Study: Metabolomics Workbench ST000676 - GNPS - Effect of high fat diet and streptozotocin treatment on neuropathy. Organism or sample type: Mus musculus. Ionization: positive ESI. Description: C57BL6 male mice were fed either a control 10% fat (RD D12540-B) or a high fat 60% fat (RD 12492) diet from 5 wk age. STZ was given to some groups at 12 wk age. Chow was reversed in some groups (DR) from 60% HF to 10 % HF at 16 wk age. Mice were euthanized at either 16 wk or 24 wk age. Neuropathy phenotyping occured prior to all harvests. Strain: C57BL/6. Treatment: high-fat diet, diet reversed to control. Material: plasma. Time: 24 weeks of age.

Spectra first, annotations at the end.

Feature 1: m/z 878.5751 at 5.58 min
(184.0725 11)(C5H15NO4P+) (601.5207 13) (805.5574 1)(C43H82O11P+ (C2H3NO2 lost)) (861.5504 3)(C45H82O13P+ (NH3 lost)) (875.7730 1) (878.5734 100)(C45H85NO13P+ precursor)
Feature 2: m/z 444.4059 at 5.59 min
(57.0713 2) (71.0870 2) (121.1021 5)(C9H13+) (139.1109 14)(C9H15O+) (149.0968 4)(C10H13O+) (167.1015 2) (185.1160 91)(C10H17O3+) (203.1260 6)(C10H19O4+) (297.2456 11) (315.2520 22)(C18H35O4+) (427.3786 100)(C26H51O4+ (NH3 lost)) (427.4144 3) (444.4016 21)(C26H54NO4+ precursor)
Feature 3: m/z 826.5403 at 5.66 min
(146.9804 1) (184.0730 1) (621.4904 1) (643.4718 13) (767.4655 17)(C43H69NaO8P+ (C3H9N lost)) (768.5515 1) (808.5908 5) (823.9012 1) (826.5406 100)(C46H78NNaO8P+ precursor)
Feature 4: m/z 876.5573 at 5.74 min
(671.5113 1) (693.4886 13) (778.5474 1) (817.4789 13)(C47H71NaO8P+ (C3H9N lost)) (873.7523 1) (876.5562 100)(C50H80NNaO8P+ precursor)
Feature 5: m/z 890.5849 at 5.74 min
(327.2914 5) (613.5229 100) (831.5853 4) (832.5843 30) (873.5513 19)(C46H82O13P+ (NH3 lost)) (890.5872 30)
Feature 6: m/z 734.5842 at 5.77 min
(282.2785 6)(C18H36NO+) (300.2893 2) (536.5062 7)(C34H66NO3+) (554.5153 47)(C34H68NO4+) (572.5264 100)(C34H70NO5+) (616.1813 3) (734.5793 59)(C40H80NO10+ precursor)
Feature 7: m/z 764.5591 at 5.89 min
(184.0720 22)(C5H15NO4P+) (185.0762 1) (553.5087 1) (579.5356 4)(C37H71O4+) (619.4760 1) (623.4976 4) (666.4797 1)(C38H69NO6P+ (C6H10O lost)) (666.5020 1) (703.5789 8) (704.5864 11) (705.5835 6) (706.5451 27) (725.5674 7) (726.5587 3) (726.6000 1) (733.5379 1) (764.5596 100)(C44H79NO7P+ precursor)
Feature 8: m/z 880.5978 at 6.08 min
(184.0718 3) (603.5355 100)(C39H71O4+) (807.5787 9) (821.4988 2) (863.5654 15)(C45H84O13P+ (NH3 lost))
Feature 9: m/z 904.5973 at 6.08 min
(341.3060 5)(C21H41O3+) (627.5365 100) (887.5687 19)(C47H84O13P+ (NH3 lost))
Feature 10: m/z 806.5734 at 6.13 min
(86.0964 1)(C5H12N+) (124.9991 3)(C2H6O4P+) (166.0623 1) (184.0721 24)(C5H15NO4P+) (184.8555 1) (185.0640 1) (478.3294 1) (496.3421 3) (550.3328 1) (623.5056 1) (804.0036 11) (806.5707 100)(C46H81NO8P+ precursor)
Feature 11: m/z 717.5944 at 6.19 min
(86.0970 3) (124.9994 6)(C2H6O4P+) (184.0725 78)(C5H15NO4P+) (184.9615 2) (699.5837 14)(C40H80N2O5P+ (H2O lost)) (715.3089 6) (717.5925 100)(C40H82N2O6P+ precursor)
Feature 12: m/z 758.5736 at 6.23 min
(86.0972 1)(C5H12N+) (124.9996 3)(C2H6O4P+) (166.0626 1) (184.0725 27)(C5H15NO4P+) (184.8568 3) (184.9670 1) (185.0651 3) (185.1677 2) (478.3315 1) (496.3421 3)(C24H51NO7P+) (502.3305 1)(C26H49NO6P+) (575.5059 1) (756.1565 8) (758.5704 100)(C42H81NO8P+ precursor)

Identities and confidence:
1 (878.5751): Ion formula C45H85NO13P+; adduct and structure open.
2 (444.4059): C26H54NO4+; most likely C26H50O4 as [M+NH4]+. No structure assigned.
Structure candidates for C26H50O4 [M+NH4]+, most likely first: Dioctyl sebacate, CCCCCCCCOC(=O)CCCCCCCCC(=O)OCCCCCCCC (0.30); bis (2ethylhexyl) sebacate, CCCCC(CC)COC(=O)CCCCCCCCC(=O)OCC(CC)CCCC (0.09); bis(6-methylheptyl) decanedioate, CC(C)CCCCCOC(=O)CCCCCCCCC(=O)OCCCCCC(C)C (0.07); none of these (0.54)
3 (826.5403): C46H78NNaO8P+; most likely C46H78NO8P as [M+Na]+. No structure assigned. Likely class: Glycerophospholipids.
4 (876.5573): C50H80NNaO8P+; most likely C50H80NO8P as [M+Na]+. No structure assigned. Likely class: Glycerophospholipids.
5 (890.5849): Ion formula C46H85NO13P+; adduct and structure open. Likely class: Glycerophospholipids.
6 (734.5842): C40H80NO10+; most likely C40H79NO10 as [M+H]+. No structure assigned.
7 (764.5591): Lipid: PC O-36:6 (C44H78NO7P, [M+H]+). Only the total of carbons and double bonds is known.
8 (880.5978): PI 36:2, C45H83O13P, [M+NH4]+; phosphatidylinositol by its class-specific fragments. Sum composition; the individual chains are not resolved.
9 (904.5973): Ion formula C47H87NO13P+; adduct and structure open. Likely class: Glycerophospholipids.
10 (806.5734): [M+H]+ of PC 38:6, C46H80NO8P (rule-based lipid annotation). Sum composition; the individual chains are not resolved.
11 (717.5944): SM 35:1;O2, C40H81N2O6P, [M+H]+; sphingomyelin by its class-specific fragments.
12 (758.5736): [M+H]+ of PC 34:2, C42H80NO8P (rule-based lipid annotation).
